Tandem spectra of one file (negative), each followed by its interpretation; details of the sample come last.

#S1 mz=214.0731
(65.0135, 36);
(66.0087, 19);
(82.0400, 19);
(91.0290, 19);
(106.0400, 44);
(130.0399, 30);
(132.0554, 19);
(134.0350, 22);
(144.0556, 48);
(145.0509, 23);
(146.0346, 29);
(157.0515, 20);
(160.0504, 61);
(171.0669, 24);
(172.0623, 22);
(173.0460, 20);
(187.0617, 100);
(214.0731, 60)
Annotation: Ion C10H8N5O-, likely [M-H]- of C10H9N5O; structure open. Estimated probability 0.96. tR 10.0 min.
Assigned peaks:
m/z 65.0135 C3HN2-
m/z 82.0400 C3H4N3-
m/z 91.0290 C5H3N2-
m/z 106.0400 C5H4N3-
m/z 130.0399 C7H4N3-
m/z 132.0554 C7H6N3-
m/z 134.0350 C6H4N3O-
m/z 144.0556 C8H6N3-
m/z 145.0509 C7H5N4-
m/z 146.0346 C7H4N3O-
m/z 157.0515 C8H5N4-
m/z 160.0504 C8H6N3O-
m/z 171.0669 C9H7N4-
m/z 172.0623 C8H6N5-
m/z 173.0460 C8H5N4O-
m/z 187.0617 C9H7N4O-
m/z 214.0731 C10H8N5O- precursor

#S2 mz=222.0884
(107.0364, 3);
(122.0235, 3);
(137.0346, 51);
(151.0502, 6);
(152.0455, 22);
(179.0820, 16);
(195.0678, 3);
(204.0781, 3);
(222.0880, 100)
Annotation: Ion C10H12N3O3-, likely [M-H]- of C10H13N3O3; structure open. Estimated probability 0.96. tR 8.3 min.
Candidates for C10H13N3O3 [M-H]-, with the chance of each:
N'-(4-nitrophenyl)butanehydrazide, CCCC(=O)NNc1ccc([N+](=O)[O-])cc1 11%
2-methyl-N'-(3-nitrophenyl)propanehydrazide, CC(C)C(=O)NNc1cccc([N+](=O)[O-])c1 5%
CC(C)C(=O)NNc1ccc([N+](=O)[O-])cc1 (in silico) 3%
something else 81%
Assigned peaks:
m/z 122.0235 C6H4NO2-
m/z 137.0346 C6H5N2O2-
m/z 151.0502 C7H7N2O2-
m/z 152.0455 C6H6N3O2-
m/z 179.0820 C9H11N2O2-
m/z 222.0880 C10H12N3O3- precursor

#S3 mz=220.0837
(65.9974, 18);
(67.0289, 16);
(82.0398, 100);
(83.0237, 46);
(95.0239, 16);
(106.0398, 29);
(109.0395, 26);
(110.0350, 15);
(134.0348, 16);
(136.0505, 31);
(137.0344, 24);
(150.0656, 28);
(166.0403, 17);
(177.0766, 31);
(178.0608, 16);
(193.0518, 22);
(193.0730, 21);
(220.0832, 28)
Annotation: The ion is C9H10N5O2-. Estimated probability 0.94. tR 9.9 min.
Assigned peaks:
m/z 65.9974 C3NO-
m/z 67.0289 C3H3N2-
m/z 82.0398 C3H4N3-
m/z 95.0239 C4H3N2O-
m/z 106.0398 C5H4N3-
m/z 109.0395 C5H5N2O-
m/z 110.0350 C4H4N3O-
m/z 134.0348 C6H4N3O-
m/z 136.0505 C6H6N3O-
m/z 137.0344 C6H5N2O2-
m/z 177.0766 C8H9N4O-
m/z 178.0608 C8H8N3O2-
m/z 193.0730 C8H9N4O2-
m/z 220.0832 C9H10N5O2- precursor

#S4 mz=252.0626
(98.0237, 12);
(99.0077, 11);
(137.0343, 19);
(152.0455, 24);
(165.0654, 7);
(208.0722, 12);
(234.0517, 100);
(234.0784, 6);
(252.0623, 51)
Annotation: Ion C10H10N3O5-, likely [M-H]- of C10H11N3O5; structure open. Estimated probability 0.99. tR 5.7 min.
Candidates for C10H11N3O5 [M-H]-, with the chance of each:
4-[2-(4-nitrophenyl)hydrazinyl]-4-oxobutanoic acid, O=C(O)CCC(=O)NNc1ccc([N+](=O)[O-])cc1 (in silico) 20%
O=C(O)CCC(=O)NNc1cccc([N+](=O)[O-])c1 (in silico) 3%
something else 77%
Assigned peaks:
m/z 98.0237 C4H4NO2-
m/z 99.0077 C4H3O3-
m/z 137.0343 C6H5N2O2-
m/z 152.0455 C6H6N3O2-
m/z 165.0654 C8H9N2O2-
m/z 208.0722 C9H10N3O3-
m/z 234.0517 C10H8N3O4-
m/z 252.0623 C10H10N3O5- precursor

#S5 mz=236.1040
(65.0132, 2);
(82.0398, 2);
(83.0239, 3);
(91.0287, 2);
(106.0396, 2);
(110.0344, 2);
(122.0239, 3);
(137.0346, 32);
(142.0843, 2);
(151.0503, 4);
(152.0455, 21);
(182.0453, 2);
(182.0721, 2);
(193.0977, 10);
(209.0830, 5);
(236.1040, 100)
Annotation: The ion is C11H14N3O3-. Estimated probability 0.98. tR 9.7 min.
Assigned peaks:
m/z 82.0398 C3H4N3-
m/z 83.0239 C3H3N2O-
m/z 122.0239 C6H4NO2-
m/z 137.0346 C6H5N2O2-
m/z 151.0503 C7H7N2O2-
m/z 152.0455 C6H6N3O2-
m/z 182.0721 C11H8N3-
m/z 193.0977 C10H13N2O2-
m/z 236.1040 C11H14N3O3- precursor

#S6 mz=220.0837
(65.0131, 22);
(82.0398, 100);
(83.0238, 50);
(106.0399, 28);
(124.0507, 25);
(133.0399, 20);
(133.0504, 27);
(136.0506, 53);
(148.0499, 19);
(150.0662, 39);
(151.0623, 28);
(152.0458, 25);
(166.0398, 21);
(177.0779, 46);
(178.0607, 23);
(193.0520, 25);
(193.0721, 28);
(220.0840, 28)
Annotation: The ion is C9H10N5O2-. Estimated probability 0.94. tR 9.2 min.
Assigned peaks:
m/z 82.0398 C3H4N3-
m/z 106.0399 C5H4N3-
m/z 124.0507 C5H6N3O-
m/z 133.0399 C7H5N2O-
m/z 136.0506 C6H6N3O-
m/z 150.0662 C7H8N3O-
m/z 151.0623 C6H7N4O-
m/z 152.0458 C6H6N3O2-
m/z 177.0779 C8H9N4O-
m/z 178.0607 C8H8N3O2-
m/z 193.0721 C8H9N4O2-
m/z 220.0840 C9H10N5O2- precursor

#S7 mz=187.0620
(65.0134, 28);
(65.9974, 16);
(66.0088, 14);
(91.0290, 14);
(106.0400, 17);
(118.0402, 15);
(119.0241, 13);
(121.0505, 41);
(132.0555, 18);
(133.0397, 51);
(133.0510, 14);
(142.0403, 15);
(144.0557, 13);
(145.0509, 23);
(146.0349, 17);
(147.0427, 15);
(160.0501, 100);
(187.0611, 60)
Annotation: The ion is C9H7N4O-. Possibly formed in the source. Estimated probability 0.91. tR 9.0 min.
Assigned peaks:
m/z 65.0134 C3HN2-
m/z 65.9974 C3NO-
m/z 91.0290 C5H3N2-
m/z 106.0400 C5H4N3-
m/z 118.0402 C6H4N3-
m/z 132.0555 C7H6N3-
m/z 133.0397 C7H5N2O-
m/z 133.0510 C6H5N4-
m/z 144.0557 C8H6N3-
m/z 145.0509 C7H5N4-
m/z 146.0349 C7H4N3O-
m/z 147.0427 C7H5N3O-•
m/z 160.0501 C8H6N3O-
m/z 187.0611 C9H7N4O- precursor

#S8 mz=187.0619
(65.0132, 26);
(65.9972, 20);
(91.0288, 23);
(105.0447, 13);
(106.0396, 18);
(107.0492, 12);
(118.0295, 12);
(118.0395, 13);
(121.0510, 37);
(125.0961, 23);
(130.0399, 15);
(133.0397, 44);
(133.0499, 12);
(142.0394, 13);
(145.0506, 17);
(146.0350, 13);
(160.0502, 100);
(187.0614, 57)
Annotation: The ion is C9H7N4O-. Possibly formed in the source. Estimated probability 0.92. tR 8.1 min.
Assigned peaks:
m/z 91.0288 C5H3N2-
m/z 105.0447 C6H5N2-
m/z 118.0295 C7H4NO-
m/z 121.0510 C5H5N4-
m/z 130.0399 C7H4N3-
m/z 133.0397 C7H5N2O-
m/z 145.0506 C7H5N4-
m/z 146.0350 C7H4N3O-
m/z 160.0502 C8H6N3O-
m/z 187.0614 C9H7N4O- precursor

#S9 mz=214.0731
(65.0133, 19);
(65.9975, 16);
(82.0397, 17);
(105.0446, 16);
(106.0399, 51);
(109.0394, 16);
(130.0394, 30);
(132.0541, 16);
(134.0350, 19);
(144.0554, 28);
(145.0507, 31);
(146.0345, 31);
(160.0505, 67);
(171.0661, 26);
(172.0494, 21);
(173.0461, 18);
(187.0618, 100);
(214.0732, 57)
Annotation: Ion C10H8N5O-, likely [M-H]- of C10H9N5O; structure open. Estimated probability 0.96. tR 8.9 min.
Assigned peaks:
m/z 65.9975 C3NO-
m/z 105.0446 C6H5N2-
m/z 106.0399 C5H4N3-
m/z 134.0350 C6H4N3O-
m/z 144.0554 C8H6N3-
m/z 145.0507 C7H5N4-
m/z 146.0345 C7H4N3O-
m/z 160.0505 C8H6N3O-
m/z 171.0661 C9H7N4-
m/z 173.0461 C8H5N4O-
m/z 187.0618 C9H7N4O-
m/z 214.0732 C10H8N5O- precursor

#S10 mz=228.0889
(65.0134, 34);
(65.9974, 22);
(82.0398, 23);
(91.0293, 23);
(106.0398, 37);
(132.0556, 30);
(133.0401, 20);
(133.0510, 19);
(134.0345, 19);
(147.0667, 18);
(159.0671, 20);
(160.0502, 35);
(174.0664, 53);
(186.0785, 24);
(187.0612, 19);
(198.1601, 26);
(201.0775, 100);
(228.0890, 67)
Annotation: Ion C11H10N5O-, likely [M-H]- of C11H11N5O; structure open. Estimated probability 0.91. tR 9.4 min.
Assigned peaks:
m/z 65.0134 C3HN2-
m/z 65.9974 C3NO-
m/z 91.0293 C5H3N2-
m/z 106.0398 C5H4N3-
m/z 132.0556 C7H6N3-
m/z 133.0401 C7H5N2O-
m/z 133.0510 C6H5N4-
m/z 134.0345 C6H4N3O-
m/z 147.0667 C7H7N4-
m/z 159.0671 C8H7N4-
m/z 160.0502 C8H6N3O-
m/z 174.0664 C9H8N3O-
m/z 186.0785 C9H8N5-
m/z 187.0612 C9H7N4O-
m/z 201.0775 C10H9N4O-
m/z 228.0890 C11H10N5O- precursor

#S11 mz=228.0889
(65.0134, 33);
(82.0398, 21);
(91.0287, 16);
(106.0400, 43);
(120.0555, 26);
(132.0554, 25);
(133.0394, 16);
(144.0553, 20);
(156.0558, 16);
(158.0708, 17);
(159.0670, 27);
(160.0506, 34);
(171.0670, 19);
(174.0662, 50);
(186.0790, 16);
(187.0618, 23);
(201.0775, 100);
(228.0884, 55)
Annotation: Ion C11H10N5O-, likely [M-H]- of C11H11N5O; structure open. Estimated probability 0.92. tR 10.1 min.
Assigned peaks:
m/z 65.0134 C3HN2-
m/z 106.0400 C5H4N3-
m/z 120.0555 C6H6N3-
m/z 132.0554 C7H6N3-
m/z 133.0394 C7H5N2O-
m/z 144.0553 C8H6N3-
m/z 156.0558 C9H6N3-
m/z 158.0708 C9H8N3-
m/z 159.0670 C8H7N4-
m/z 160.0506 C8H6N3O-
m/z 171.0670 C9H7N4-
m/z 174.0662 C9H8N3O-
m/z 187.0618 C9H7N4O-
m/z 201.0775 C10H9N4O-
m/z 228.0884 C11H10N5O- precursor

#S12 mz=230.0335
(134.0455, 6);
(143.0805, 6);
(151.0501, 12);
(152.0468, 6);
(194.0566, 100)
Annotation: The ion is C8H9ClN3O3-. Class: Benzene and substituted derivatives. Estimated probability 0.99. tR 5.9 min.
Assigned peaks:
m/z 151.0501 C7H7N2O2-
m/z 152.0468 C6H6N3O2-
m/z 194.0566 C8H8N3O3-

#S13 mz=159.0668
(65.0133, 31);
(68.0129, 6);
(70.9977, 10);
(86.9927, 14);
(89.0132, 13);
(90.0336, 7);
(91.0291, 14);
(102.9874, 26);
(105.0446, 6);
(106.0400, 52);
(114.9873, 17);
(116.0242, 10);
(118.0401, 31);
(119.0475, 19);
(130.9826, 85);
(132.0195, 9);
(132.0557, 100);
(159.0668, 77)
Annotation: The ion is C8H7N4-. Possibly formed in the source. Estimated probability 0.94. tR 8.6 min.
Assigned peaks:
m/z 90.0336 C6H4N-
m/z 91.0291 C5H3N2-
m/z 105.0446 C6H5N2-
m/z 106.0400 C5H4N3-
m/z 118.0401 C6H4N3-
m/z 119.0475 C6H5N3-•
m/z 132.0557 C7H6N3-
m/z 159.0668 C8H7N4- precursor

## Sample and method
Species: Homo sapiens
MS platform: Thermo Q Exactive HF hybrid Orbitrap
Study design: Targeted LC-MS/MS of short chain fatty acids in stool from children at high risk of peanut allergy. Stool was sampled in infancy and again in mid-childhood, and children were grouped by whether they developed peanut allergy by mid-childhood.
Sample metadata: clinical group: no peanut allergy; time: mid-childhood; material: stool; method: reversed phase C18, negative mode, targeted PRM, derivatized SCFA; chromatography: Reversed phase; Acquity BEH C18 (150 x 2mm, 1.7um)
Study: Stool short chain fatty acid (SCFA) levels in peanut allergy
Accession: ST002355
